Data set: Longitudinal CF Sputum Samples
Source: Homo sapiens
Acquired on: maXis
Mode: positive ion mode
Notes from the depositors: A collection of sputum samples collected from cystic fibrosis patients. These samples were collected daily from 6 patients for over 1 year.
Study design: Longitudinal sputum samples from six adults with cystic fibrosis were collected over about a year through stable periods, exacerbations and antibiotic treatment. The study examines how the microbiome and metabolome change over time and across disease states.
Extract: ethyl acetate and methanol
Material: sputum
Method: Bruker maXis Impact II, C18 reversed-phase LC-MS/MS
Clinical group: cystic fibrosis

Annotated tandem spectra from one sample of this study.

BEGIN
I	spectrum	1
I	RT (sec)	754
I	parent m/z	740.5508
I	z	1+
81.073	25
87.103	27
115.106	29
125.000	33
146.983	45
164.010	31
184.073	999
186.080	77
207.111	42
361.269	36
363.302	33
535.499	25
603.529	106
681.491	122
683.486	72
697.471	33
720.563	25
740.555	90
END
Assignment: The ion is C40H80NNaO7P+. Likely class: Glycerophospholipids. Confidence 0.93.

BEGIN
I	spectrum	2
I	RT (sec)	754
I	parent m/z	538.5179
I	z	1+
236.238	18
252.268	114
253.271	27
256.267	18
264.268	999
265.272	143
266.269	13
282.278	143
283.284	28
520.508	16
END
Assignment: [M+H]+ of Cer 18:1;O2/16:0, C34H67NO3 (rule-based lipid annotation).
Assigned peaks: 282.278 = C18H36NO+; 264.268 = C18H34N+; 252.268 = C17H34N+

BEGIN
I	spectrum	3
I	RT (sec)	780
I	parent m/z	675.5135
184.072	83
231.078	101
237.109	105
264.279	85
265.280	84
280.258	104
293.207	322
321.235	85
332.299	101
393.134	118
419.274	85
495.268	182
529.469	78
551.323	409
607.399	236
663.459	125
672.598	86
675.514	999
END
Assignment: Not annotated.

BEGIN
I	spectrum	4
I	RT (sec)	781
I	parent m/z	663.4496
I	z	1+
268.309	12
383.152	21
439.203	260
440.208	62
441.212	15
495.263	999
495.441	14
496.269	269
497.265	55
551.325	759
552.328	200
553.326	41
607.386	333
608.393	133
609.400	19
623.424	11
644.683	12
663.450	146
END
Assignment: Neutral formula C42H63O4P ([M+H]+); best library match Tris(2,4-di-tert-butylphenyl)phosphate, SMILES CC(C)(C)c1ccc(OP(=O)(Oc2ccc(C(C)(C)C)cc2C(C)(C)C)Oc2ccc(C(C)(C)C)cc2C(C)(C)C)c(C(C)(C)C)c1. No standard was run, so an isomer is possible. Belongs to Organic phosphoric acids and derivatives.
Assigned peaks: 663.450 = precursor; 495.263 = C30H40O4P+; 439.203 = C26H32O4P+

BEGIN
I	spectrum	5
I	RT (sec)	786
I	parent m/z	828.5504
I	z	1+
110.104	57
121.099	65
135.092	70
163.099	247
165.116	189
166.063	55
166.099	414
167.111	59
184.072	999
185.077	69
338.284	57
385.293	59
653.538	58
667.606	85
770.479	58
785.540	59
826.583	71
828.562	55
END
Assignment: phosphatidylcholine; PC 40:9; C48H78NO8P; [M+H]+.
Assigned peaks: 828.562 = precursor; 338.284 = C24H36N+; 166.063 = C5H13NO3P+; 163.099 = C10H13NO+•
